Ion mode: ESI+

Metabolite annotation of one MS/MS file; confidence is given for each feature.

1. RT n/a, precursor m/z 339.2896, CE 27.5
339.2896 <100> = precursor
69.0707 <52> = C5H9+
55.0552 <40> = C4H7+
83.0863 <37> = C6H11+
81.0706 <31> = C6H9+
95.0862 <30> = C7H11+
67.0551 <26> = C5H7+
57.0344 <22> = C3H5O+
57.0708 <19> = C4H9+
97.1018 <18> = C7H13+
Which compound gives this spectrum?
Ion C21H39O3+, likely [M+H-H2O]+ of C21H40O4; structure open. (p = 0.98)

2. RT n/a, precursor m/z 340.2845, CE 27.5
86.0607 <100> = C4H8NO+
81.0706 <85> = C6H9+
58.0660 <69> = C3H8N+
340.2874 <67> = precursor
110.0968 <64> = C7H12N+
95.0861 <61> = C7H11+
294.2792 <54> = C19H36NO+
169.1588 <50> = C11H21O+
57.0708 <44> = C4H9+
71.0863 <25> = C5H11+
Identity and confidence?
The ion is C20H38NO3+. (p = 0.99)

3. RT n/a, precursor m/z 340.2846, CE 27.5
72.0816 <100> = C4H10N+
340.2847 <44> = precursor
81.0706 <3>
Annotation?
The ion is C20H38NO3+. (p = 0.98)

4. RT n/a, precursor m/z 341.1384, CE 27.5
137.0598 <100> = C8H9O2+
291.1016 <57> = C19H15O3+
271.0966 <31> = C16H15O4+
323.1275 <30> = C20H19O4+
211.0754 <25> = C14H11O2+
248.0831 <25> = C17H12O2+•
187.0755 <24> = C12H11O2+
263.1068 <24> = C18H15O2+
341.1384 <23> = precursor
175.0755 <19> = C11H11O2+
What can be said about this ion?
The ion is C20H21O5+. (p = 1.00)

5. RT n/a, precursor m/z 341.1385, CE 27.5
137.0598 <100> = C8H9O2+
291.1015 <54> = C19H15O3+
271.0967 <30> = C16H15O4+
323.1281 <27> = C20H19O4+
341.1375 <26> = precursor
248.0835 <26> = C17H12O2+•
263.1071 <25> = C18H15O2+
211.0757 <22> = C14H11O2+
187.0754 <21> = C12H11O2+
239.0702 <21> = C15H11O3+
Annotation?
The ion is C20H21O5+. (p = 1.00)

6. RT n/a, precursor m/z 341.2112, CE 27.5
151.0754 <100> = C9H11O2+
341.2110 <60> = precursor
95.0860 <24> = C7H11+
229.1227 <23> = C15H17O2+
189.0909 <22> = C12H13O2+
85.0654 <22> = C5H9O+
283.1690 <21> = C19H23O2+
145.1008 <18> = C11H13+
81.0705 <17> = C6H9+
191.1064 <15> = C12H15O2+
Which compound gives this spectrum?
The ion is C22H29O3+. (p = 1.00)

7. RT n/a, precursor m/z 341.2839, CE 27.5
81.0706 <100> = C6H9+
119.0859 <96> = C9H11+
341.2844 <87> = precursor
93.0704 <81> = C7H9+
95.0861 <73> = C7H11+
107.0860 <57> = C8H11+
283.2419 <56> = C21H31+
323.2731 <54> = C24H35+
159.1169 <53> = C12H15+
121.1014 <52> = C9H13+
Which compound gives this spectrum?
The ion is C24H37O+. (p = 1.00)

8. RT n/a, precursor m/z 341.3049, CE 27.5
69.0706 <100> = C5H9+
95.0861 <68> = C7H11+
57.0708 <59> = C4H9+
81.0705 <58> = C6H9+
83.0862 <55> = C6H11+
55.0551 <47> = C4H7+
97.1015 <46> = C7H13+
71.0862 <37> = C5H11+
109.1019 <33> = C8H13+
72.0815 <31>
Best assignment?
The ion is C21H41O3+. (p = 1.00)
